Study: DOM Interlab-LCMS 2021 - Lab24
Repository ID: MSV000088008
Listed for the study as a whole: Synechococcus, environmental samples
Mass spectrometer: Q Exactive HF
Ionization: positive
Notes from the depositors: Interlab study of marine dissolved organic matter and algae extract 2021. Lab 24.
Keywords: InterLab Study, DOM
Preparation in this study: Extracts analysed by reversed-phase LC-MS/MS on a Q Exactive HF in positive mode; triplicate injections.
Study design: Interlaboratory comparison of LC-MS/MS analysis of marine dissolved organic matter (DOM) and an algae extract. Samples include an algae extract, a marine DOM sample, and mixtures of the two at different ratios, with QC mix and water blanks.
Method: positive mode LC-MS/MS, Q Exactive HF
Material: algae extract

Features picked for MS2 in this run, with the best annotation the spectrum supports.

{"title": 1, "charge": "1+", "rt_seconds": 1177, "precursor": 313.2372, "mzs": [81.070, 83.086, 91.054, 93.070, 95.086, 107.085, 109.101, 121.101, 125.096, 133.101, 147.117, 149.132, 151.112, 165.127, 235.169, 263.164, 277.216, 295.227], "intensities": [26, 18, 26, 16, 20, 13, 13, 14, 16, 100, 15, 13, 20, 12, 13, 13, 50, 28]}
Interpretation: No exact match. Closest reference: FA 18:2;O3 ([M+H-H2O]+ 311.2217), shifted by +2.0157 (+H2). Ion formula C18H33O4+. Likely change: two more hydrogens (a reduced form). The formula is firmer than the structure.
Peak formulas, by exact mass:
81.070: C6H9+
83.086: C6H11+
91.054: C7H7+
93.070: C7H9+
95.086: C7H11+
107.085: C8H11+
109.101: C8H13+
125.096: C8H13O+
133.101: C10H13+
147.117: C11H15+
149.132: C11H17+
151.112: C10H15O+
165.127: C11H17O+
235.169: C15H23O2+ (C3H10O2 lost)
277.216: C18H29O2+ (2 H2O lost)
295.227: C18H31O3+ (H2O lost)

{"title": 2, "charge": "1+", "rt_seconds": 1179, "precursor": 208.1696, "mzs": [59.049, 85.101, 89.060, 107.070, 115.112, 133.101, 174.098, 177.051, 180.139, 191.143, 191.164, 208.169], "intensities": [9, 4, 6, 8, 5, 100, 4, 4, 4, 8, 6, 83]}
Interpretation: The ion is C13H22NO+.
Peak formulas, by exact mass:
59.049: C3H7O+
85.101: C6H13+
115.112: C7H15O+ (C6H7N lost)
133.101: C10H13+ (C3H9NO lost)
180.139: C11H18NO+ (C2H4 lost)
191.143: C13H19O+ (NH3 lost)
208.169: precursor

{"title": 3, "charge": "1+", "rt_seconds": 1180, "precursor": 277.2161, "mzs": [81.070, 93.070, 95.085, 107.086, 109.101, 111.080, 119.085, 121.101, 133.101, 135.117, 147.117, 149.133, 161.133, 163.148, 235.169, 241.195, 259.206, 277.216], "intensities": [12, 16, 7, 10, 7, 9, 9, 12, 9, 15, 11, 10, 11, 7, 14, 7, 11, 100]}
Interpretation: The ion is C18H29O2+. Possibly an in-source product of 1.
Peak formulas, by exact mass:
81.070: C6H9+
93.070: C7H9+
95.085: C7H11+
107.086: C8H11+
109.101: C8H13+
111.080: C7H11O+
119.085: C9H11+
133.101: C10H13+
135.117: C10H15+
147.117: C11H15+
149.133: C11H17+
161.133: C12H17+
163.148: C12H19+
235.169: C15H23O2+ (C3H6 lost)
241.195: C18H25+ (2 H2O lost)
259.206: C18H27O+ (H2O lost)
277.216: precursor

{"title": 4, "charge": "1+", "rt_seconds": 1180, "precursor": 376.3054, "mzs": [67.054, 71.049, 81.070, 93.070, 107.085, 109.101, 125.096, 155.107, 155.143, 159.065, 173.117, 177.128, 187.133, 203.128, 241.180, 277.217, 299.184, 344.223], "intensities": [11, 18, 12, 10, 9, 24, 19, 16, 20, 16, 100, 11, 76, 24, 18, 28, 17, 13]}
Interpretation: Ion C20H42NO5+, likely [M+NH4]+ of C20H38O5; structure open. Class: Fatty Acyls.
Peak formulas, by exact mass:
67.054: C5H7+
71.049: C4H7O+
81.070: C6H9+
93.070: C7H9+
107.085: C8H11+
109.101: C8H13+
125.096: C8H13O+
155.107: C9H15O2+
155.143: C10H19O+
159.065: C7H11O4+
173.117: C9H17O3+
177.128: C12H17O+
187.133: C10H19O3+
203.128: C10H19O4+
277.217: C18H29O2+ (C2H13NO3 lost)

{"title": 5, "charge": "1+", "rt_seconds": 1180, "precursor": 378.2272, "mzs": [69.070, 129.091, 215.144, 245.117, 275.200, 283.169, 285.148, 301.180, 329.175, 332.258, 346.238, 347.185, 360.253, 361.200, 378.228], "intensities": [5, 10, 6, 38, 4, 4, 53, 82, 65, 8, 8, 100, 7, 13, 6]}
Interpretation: The ion is C21H32NO5+.
Peak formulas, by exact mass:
69.070: C5H9+
129.091: C7H13O2+
215.144: C15H19O+
245.117: C15H17O3+
275.200: C18H27O2+
283.169: C19H23O2+ (C2H9NO3 lost)
285.148: C18H21O3+ (C3H11NO2 lost)
301.180: C19H25O3+ (C2H7NO2 lost)
329.175: C20H25O4+ (CH7NO lost)
347.185: C20H27O5+ (CH5N lost)
361.200: C21H29O5+ (NH3 lost)
378.228: precursor

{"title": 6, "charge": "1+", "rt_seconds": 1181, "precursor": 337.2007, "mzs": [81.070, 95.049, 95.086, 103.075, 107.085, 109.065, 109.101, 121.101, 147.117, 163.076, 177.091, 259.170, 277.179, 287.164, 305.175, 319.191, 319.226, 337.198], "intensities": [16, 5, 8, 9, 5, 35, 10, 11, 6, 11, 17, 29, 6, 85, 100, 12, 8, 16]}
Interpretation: The ion is C19H29O5+.
Peak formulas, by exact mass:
81.070: C6H9+
95.049: C6H7O+
95.086: C7H11+
103.075: C5H11O2+
107.085: C8H11+
109.065: C7H9O+
109.101: C8H13+
147.117: C11H15+
163.076: C10H11O2+
177.091: C11H13O2+
259.170: C17H23O2+ (C2H6O3 lost)
277.179: C17H25O3+ (C2H4O2 lost)
287.164: C18H23O3+ (CH6O2 lost)
305.175: C18H25O4+ (CH4O lost)
319.191: C19H27O4+ (H2O lost)
337.198: precursor

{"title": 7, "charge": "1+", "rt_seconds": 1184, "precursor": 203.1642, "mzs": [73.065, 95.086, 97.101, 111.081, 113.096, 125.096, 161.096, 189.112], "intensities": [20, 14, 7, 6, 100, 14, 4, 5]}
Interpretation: Ion C11H23O3+, likely [M+H]+ of C11H22O3; structure open. Class: Fatty Acyls.
Peak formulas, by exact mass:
73.065: C4H9O+
95.086: C7H11+
97.101: C7H13+
111.081: C7H11O+ (C4H12O2 lost)
113.096: C7H13O+ (C4H10O2 lost)
125.096: C8H13O+ (C3H10O2 lost)

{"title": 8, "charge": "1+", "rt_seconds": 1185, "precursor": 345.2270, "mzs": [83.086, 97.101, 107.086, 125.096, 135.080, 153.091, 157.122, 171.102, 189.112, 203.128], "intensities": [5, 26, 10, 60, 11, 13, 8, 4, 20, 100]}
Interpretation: Ion C18H33O6+, likely [M+H]+ of C18H32O6; structure open.
Peak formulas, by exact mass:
83.086: C6H11+
97.101: C7H13+
107.086: C8H11+
125.096: C8H13O+
135.080: C9H11O+
153.091: C9H13O2+
157.122: C9H17O2+
171.102: C9H15O3+
189.112: C9H17O4+
203.128: C10H19O4+

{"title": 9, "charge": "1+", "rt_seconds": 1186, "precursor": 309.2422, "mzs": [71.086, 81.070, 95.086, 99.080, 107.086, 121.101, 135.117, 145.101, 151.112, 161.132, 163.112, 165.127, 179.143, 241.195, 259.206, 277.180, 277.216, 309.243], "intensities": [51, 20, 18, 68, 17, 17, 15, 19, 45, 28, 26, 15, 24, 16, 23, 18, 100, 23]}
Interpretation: The ion is C19H33O3+. Class: Fatty Acyls.
Peak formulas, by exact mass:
71.086: C5H11+
81.070: C6H9+
95.086: C7H11+
99.080: C6H11O+
107.086: C8H11+
135.117: C10H15+
145.101: C11H13+
151.112: C10H15O+
161.132: C12H17+
163.112: C11H15O+
165.127: C11H17O+
179.143: C12H19O+
241.195: C18H25+ (CH8O3 lost)
259.206: C18H27O+ (CH6O2 lost)
277.216: C18H29O2+ (CH4O lost)
309.243: precursor

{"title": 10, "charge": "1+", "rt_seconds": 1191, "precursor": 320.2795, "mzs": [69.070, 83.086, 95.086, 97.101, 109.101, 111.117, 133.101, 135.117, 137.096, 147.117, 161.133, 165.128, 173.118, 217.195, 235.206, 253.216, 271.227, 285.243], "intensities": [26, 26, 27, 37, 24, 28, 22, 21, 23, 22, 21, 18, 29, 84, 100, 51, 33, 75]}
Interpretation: Ion C17H38NO4+, likely [M+NH4]+ of C17H34O4; structure open.
Peak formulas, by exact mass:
69.070: C5H9+
83.086: C6H11+
95.086: C7H11+
97.101: C7H13+
109.101: C8H13+
111.117: C8H15+
133.101: C10H13+
135.117: C10H15+
137.096: C9H13O+
147.117: C11H15+
161.133: C12H17+
165.128: C11H17O+
173.118: C9H17O3+
217.195: C16H25+
235.206: C16H27O+ (CH11NO3 lost)
253.216: C16H29O2+ (CH9NO2 lost)
271.227: C16H31O3+ (CH7NO lost)
285.243: C17H33O3+ (H2O + NH3 lost)

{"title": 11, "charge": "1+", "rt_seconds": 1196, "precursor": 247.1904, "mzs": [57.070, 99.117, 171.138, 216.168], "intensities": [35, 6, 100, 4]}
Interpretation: Ion C13H27O4+, likely [M+H]+ of C13H26O4; structure open. Class: Fatty Acyls.
Candidates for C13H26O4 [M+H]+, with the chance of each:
10% 2-(2-methoxyethoxy)ethyl 2-ethylhexanoate, CCCCC(CC)C(=O)OCCOCCOC
3% CCCC(CCC)C(=O)OCCOCCOC (in silico)
87% not listed
Peak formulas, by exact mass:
57.070: C4H9+
99.117: C7H15+
171.138: C10H19O2+ (C3H8O2 lost)

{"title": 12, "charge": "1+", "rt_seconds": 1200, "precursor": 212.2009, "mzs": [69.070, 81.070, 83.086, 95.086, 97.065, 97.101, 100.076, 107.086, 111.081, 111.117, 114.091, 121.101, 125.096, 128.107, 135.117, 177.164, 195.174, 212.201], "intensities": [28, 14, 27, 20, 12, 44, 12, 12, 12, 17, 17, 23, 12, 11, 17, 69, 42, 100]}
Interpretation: The ion is C13H26NO+.
Peak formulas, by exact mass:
69.070: C5H9+
81.070: C6H9+
83.086: C6H11+
95.086: C7H11+
97.065: C6H9O+
97.101: C7H13+
100.076: C5H10NO+
107.086: C8H11+
111.081: C7H11O+
111.117: C8H15+
114.091: C6H12NO+ (C7H14 lost)
125.096: C8H13O+ (C5H13N lost)
128.107: C7H14NO+ (C6H12 lost)
135.117: C10H15+ (C3H11NO lost)
177.164: C13H21+ (H2O + NH3 lost)
195.174: C13H23O+ (NH3 lost)
212.201: precursor

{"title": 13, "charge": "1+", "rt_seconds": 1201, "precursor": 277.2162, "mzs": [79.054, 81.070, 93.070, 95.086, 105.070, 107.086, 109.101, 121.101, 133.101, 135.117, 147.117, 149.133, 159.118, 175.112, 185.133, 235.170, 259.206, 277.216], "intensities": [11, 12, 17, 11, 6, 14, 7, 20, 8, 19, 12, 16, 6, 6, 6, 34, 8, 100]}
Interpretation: The ion is C18H29O2+.
Peak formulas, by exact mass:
79.054: C6H7+
81.070: C6H9+
93.070: C7H9+
95.086: C7H11+
105.070: C8H9+
107.086: C8H11+
109.101: C8H13+
133.101: C10H13+
135.117: C10H15+
147.117: C11H15+
149.133: C11H17+
159.118: C12H15+
175.112: C12H15O+
235.170: C15H23O2+ (C3H6 lost)
259.206: C18H27O+ (H2O lost)
277.216: precursor

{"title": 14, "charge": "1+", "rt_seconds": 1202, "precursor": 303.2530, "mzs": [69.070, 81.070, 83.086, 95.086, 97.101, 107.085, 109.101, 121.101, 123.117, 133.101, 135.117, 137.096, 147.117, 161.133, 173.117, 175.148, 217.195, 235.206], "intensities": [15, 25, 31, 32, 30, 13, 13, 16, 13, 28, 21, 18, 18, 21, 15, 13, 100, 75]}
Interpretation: Ion C17H35O4+, likely [M+H]+ of C17H34O4; structure open. Class: Fatty Acyls.
Candidates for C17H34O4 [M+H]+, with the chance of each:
28% methyl 10,16-dihydroxyhexadecanoate, COC(=O)CCCCCCCCC(O)CCCCCCO
14% methyl 9,16-dihydroxyhexadecanoate, COC(=O)CCCCCCCC(O)CCCCCCCO
4% methyl 7,16-dihydroxyhexadecanoate, COC(=O)CCCCCC(O)CCCCCCCCCO
3% methyl 8,16-dihydroxyhexadecanoate, COC(=O)CCCCCCC(O)CCCCCCCCO
51% not listed
Peak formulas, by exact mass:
69.070: C5H9+
81.070: C6H9+
83.086: C6H11+
95.086: C7H11+
97.101: C7H13+
107.085: C8H11+
109.101: C8H13+
123.117: C9H15+
133.101: C10H13+
135.117: C10H15+
137.096: C9H13O+
147.117: C11H15+
161.133: C12H17+
173.117: C9H17O3+
217.195: C16H25+ (CH10O4 lost)
235.206: C16H27O+ (CH8O3 lost)

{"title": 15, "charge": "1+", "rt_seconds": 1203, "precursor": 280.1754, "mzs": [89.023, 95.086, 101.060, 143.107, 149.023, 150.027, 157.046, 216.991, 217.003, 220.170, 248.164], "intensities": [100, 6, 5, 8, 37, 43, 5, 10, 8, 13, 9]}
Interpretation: Ion C12H26NO6+, likely [M+NH4]+ of C12H22O6; structure open.
Candidates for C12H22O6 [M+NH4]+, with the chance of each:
24% 2-butoxycarbonyloxyethyl butyl carbonate, CCCCOC(=O)OCCOC(=O)OCCCC
12% CC(C)(C)OC(=O)OCCOC(=O)OC(C)(C)C
5% CC(C)COC(=O)OCCOC(=O)OCC(C)C
5% butan-2-yl 2-butan-2-yloxycarbonyloxyethyl carbonate, CCC(C)OC(=O)OCCOC(=O)OC(C)CC
54% not listed
Peak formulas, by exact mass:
89.023: C3H5O3+
95.086: C7H11+
101.060: C5H9O2+
143.107: C8H15O2+

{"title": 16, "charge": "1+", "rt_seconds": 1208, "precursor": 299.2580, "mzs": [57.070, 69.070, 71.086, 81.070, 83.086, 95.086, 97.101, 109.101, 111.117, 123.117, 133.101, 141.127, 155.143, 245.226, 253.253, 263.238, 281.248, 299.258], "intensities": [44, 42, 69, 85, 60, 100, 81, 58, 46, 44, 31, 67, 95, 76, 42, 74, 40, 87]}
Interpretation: The ion is C18H35O3+.
Peak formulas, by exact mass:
57.070: C4H9+
69.070: C5H9+
71.086: C5H11+
81.070: C6H9+
83.086: C6H11+
95.086: C7H11+
97.101: C7H13+
109.101: C8H13+
111.117: C8H15+
123.117: C9H15+
133.101: C10H13+
141.127: C9H17O+
155.143: C10H19O+
245.226: C18H29+ (3 H2O lost)
253.253: C17H33O+ (CH2O2 lost)
263.238: C18H31O+ (2 H2O lost)
281.248: C18H33O2+ (H2O lost)
299.258: precursor

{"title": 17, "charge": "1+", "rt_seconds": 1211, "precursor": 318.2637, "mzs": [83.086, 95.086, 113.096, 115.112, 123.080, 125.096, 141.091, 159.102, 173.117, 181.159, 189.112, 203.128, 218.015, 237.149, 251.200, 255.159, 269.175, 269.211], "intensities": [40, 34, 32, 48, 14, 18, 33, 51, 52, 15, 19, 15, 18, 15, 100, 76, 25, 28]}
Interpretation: Ion C17H36NO4+, likely [M+NH4]+ of C17H32O4; structure open.
Candidates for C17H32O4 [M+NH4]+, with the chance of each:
18% 16-methoxy-16-oxohexadecanoic acid, COC(=O)CCCCCCCCCCCCCCC(=O)O
82% not listed
Peak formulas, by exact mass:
83.086: C6H11+
95.086: C7H11+
113.096: C7H13O+
115.112: C7H15O+
123.080: C8H11O+
125.096: C8H13O+
141.091: C8H13O2+
159.102: C8H15O3+
173.117: C9H17O3+
189.112: C9H17O4+
203.128: C10H19O4+
251.200: C16H27O2+ (CH9NO2 lost)
269.211: C16H29O3+ (CH7NO lost)

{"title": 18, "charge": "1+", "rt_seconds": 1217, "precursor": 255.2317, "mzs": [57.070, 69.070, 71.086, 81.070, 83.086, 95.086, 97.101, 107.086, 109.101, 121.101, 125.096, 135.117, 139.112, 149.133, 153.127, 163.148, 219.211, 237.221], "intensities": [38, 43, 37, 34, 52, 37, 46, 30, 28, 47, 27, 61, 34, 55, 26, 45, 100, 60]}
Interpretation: The ion is C16H31O2+.
Peak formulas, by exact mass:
57.070: C4H9+
69.070: C5H9+
71.086: C5H11+
81.070: C6H9+
83.086: C6H11+
95.086: C7H11+
97.101: C7H13+
107.086: C8H11+
109.101: C8H13+
125.096: C8H13O+
135.117: C10H15+
139.112: C9H15O+
153.127: C10H17O+
219.211: C16H27+ (2 H2O lost)
237.221: C16H29O+ (H2O lost)

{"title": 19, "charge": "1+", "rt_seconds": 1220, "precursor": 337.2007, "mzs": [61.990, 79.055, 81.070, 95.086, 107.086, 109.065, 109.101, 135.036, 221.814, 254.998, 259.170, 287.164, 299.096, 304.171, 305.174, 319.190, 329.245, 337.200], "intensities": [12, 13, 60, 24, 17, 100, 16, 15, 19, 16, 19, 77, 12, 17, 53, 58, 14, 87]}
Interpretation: The ion is C19H29O5+.
Peak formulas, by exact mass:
79.055: C6H7+
81.070: C6H9+
95.086: C7H11+
107.086: C8H11+
109.065: C7H9O+
109.101: C8H13+
259.170: C17H23O2+ (C2H6O3 lost)
287.164: C18H23O3+ (CH6O2 lost)
305.174: C18H25O4+ (CH4O lost)
319.190: C19H27O4+ (H2O lost)
337.200: precursor

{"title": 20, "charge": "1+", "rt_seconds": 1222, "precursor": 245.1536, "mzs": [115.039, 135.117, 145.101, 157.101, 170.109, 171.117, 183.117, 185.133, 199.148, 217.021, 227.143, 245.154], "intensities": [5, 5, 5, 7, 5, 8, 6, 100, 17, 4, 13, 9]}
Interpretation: The ion is C16H21O2+.
Peak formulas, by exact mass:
135.117: C10H15+
145.101: C11H13+
157.101: C12H13+ (C4H8O2 lost)
171.117: C13H15+ (C3H6O2 lost)
183.117: C14H15+ (C2H6O2 lost)
185.133: C14H17+ (C2H4O2 lost)
199.148: C15H19+ (CH2O2 lost)
227.143: C16H19O+ (H2O lost)
245.154: precursor

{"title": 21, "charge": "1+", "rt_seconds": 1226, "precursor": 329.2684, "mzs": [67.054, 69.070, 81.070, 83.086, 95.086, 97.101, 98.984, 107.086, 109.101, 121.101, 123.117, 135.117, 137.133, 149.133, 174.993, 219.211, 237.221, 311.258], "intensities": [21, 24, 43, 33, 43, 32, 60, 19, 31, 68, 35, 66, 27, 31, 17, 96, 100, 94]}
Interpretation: Ion C19H37O4+, likely [M+H]+ of C19H36O4; structure open. Class: Glycerolipids.
Peak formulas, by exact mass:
67.054: C5H7+
69.070: C5H9+
81.070: C6H9+
83.086: C6H11+
95.086: C7H11+
97.101: C7H13+
107.086: C8H11+
109.101: C8H13+
123.117: C9H15+
135.117: C10H15+
137.133: C10H17+
149.133: C11H17+
219.211: C16H27+
237.221: C16H29O+ (C3H8O3 lost)
311.258: C19H35O3+ (H2O lost)

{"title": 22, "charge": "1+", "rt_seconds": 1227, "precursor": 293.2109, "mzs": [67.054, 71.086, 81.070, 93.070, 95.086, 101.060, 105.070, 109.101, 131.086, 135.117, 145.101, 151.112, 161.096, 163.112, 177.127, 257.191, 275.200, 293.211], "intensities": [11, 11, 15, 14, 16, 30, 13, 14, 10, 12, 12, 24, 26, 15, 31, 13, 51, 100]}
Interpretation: The ion is C18H29O3+.
Peak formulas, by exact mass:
67.054: C5H7+
71.086: C5H11+
81.070: C6H9+
93.070: C7H9+
95.086: C7H11+
101.060: C5H9O2+
105.070: C8H9+
109.101: C8H13+
131.086: C10H11+
135.117: C10H15+
145.101: C11H13+
151.112: C10H15O+
161.096: C11H13O+
163.112: C11H15O+
177.127: C12H17O+
257.191: C18H25O+ (2 H2O lost)
275.200: C18H27O2+ (H2O lost)
293.211: precursor

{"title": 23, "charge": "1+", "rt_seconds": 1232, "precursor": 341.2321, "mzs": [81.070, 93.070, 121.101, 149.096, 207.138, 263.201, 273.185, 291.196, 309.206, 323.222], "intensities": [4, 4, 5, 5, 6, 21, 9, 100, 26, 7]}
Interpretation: Ion C19H33O5+, likely [M+H]+ of C19H32O5; structure open.
Peak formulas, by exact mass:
81.070: C6H9+
93.070: C7H9+
149.096: C10H13O+
207.138: C13H19O2+
263.201: C17H27O2+ (C2H6O3 lost)
273.185: C18H25O2+ (CH8O3 lost)
291.196: C18H27O3+ (CH6O2 lost)
309.206: C18H29O4+ (CH4O lost)
323.222: C19H31O4+ (H2O lost)

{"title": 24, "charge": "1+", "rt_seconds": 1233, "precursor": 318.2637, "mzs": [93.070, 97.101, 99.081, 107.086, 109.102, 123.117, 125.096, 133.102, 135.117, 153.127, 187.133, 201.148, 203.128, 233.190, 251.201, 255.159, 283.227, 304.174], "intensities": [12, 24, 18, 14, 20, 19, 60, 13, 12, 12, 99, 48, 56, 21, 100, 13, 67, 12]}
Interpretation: Ion C17H36NO4+, likely [M+NH4]+ of C17H32O4; structure open.
Peak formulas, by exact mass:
93.070: C7H9+
97.101: C7H13+
99.081: C6H11O+
107.086: C8H11+
109.102: C8H13+
123.117: C9H15+
125.096: C8H13O+
133.102: C10H13+
135.117: C10H15+
153.127: C10H17O+
187.133: C10H19O3+
201.148: C11H21O3+
203.128: C10H19O4+
233.190: C16H25O+ (CH11NO3 lost)
251.201: C16H27O2+ (CH9NO2 lost)
283.227: C17H31O3+ (H2O + NH3 lost)

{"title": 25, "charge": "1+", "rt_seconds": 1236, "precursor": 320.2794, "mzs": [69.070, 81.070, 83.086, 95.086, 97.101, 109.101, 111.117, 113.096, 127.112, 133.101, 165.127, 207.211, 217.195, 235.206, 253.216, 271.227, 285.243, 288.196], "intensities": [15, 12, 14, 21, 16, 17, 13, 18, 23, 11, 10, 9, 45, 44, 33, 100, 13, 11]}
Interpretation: Ion C17H38NO4+, likely [M+NH4]+ of C17H34O4; structure open.
Peak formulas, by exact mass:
69.070: C5H9+
81.070: C6H9+
83.086: C6H11+
95.086: C7H11+
97.101: C7H13+
109.101: C8H13+
111.117: C8H15+
113.096: C7H13O+
127.112: C8H15O+
133.101: C10H13+
165.127: C11H17O+
207.211: C15H27+
217.195: C16H25+
235.206: C16H27O+ (CH11NO3 lost)
253.216: C16H29O2+ (CH9NO2 lost)
271.227: C16H31O3+ (CH7NO lost)
285.243: C17H33O3+ (H2O + NH3 lost)

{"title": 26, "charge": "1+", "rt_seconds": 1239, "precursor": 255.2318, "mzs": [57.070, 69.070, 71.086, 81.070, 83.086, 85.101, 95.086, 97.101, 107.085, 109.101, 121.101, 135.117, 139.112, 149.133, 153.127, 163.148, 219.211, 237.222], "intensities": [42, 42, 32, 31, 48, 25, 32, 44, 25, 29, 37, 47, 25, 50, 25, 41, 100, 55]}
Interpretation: The ion is C16H31O2+.
Peak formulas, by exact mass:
57.070: C4H9+
69.070: C5H9+
71.086: C5H11+
81.070: C6H9+
83.086: C6H11+
85.101: C6H13+
95.086: C7H11+
97.101: C7H13+
107.085: C8H11+
109.101: C8H13+
135.117: C10H15+
139.112: C9H15O+
153.127: C10H17O+
219.211: C16H27+ (2 H2O lost)
237.222: C16H29O+ (H2O lost)

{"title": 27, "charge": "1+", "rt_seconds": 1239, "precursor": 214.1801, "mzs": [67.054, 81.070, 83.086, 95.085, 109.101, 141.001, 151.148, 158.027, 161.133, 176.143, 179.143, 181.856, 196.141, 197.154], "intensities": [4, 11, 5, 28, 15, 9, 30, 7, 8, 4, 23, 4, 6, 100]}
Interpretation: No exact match. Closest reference: gamma-Octanolactone, CCCCC1CCC(=O)O1 ([M+NH4]+ 160.1332), shifted by +54.0470 (+C4H6). Ion C12H24NO2+, neutral C12H20O2. Treat the relationship as a lead only.
Peak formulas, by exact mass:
67.054: C5H7+
81.070: C6H9+
83.086: C6H11+
109.101: C8H13+
151.148: C11H19+ (CH5NO2 lost)
161.133: C12H17+ (2 H2O + NH3 lost)
179.143: C12H19O+ (H2O + NH3 lost)
197.154: C12H21O2+ (NH3 lost)

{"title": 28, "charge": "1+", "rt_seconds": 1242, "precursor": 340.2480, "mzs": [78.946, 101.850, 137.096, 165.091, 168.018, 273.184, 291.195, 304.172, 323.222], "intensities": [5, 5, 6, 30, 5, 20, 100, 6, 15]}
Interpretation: The ion is C19H34NO4+.
Peak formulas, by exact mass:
137.096: C9H13O+
165.091: C10H13O2+
273.184: C18H25O2+ (CH9NO2 lost)
291.195: C18H27O3+ (CH7NO lost)
323.222: C19H31O4+ (NH3 lost)

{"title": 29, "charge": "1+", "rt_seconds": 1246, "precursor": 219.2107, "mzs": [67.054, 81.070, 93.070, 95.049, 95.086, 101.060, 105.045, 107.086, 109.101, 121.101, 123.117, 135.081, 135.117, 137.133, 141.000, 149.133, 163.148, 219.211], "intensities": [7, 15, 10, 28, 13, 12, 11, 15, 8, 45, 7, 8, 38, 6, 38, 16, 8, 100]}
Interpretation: The ion is C16H27+. May be an in-source fragment.
Peak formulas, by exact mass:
67.054: C5H7+
81.070: C6H9+
93.070: C7H9+
95.086: C7H11+
107.086: C8H11+
109.101: C8H13+
123.117: C9H15+ (C7H12 lost)
135.117: C10H15+ (C6H12 lost)
137.133: C10H17+ (C6H10 lost)
149.133: C11H17+ (C5H10 lost)
163.148: C12H19+ (C4H8 lost)
219.211: precursor
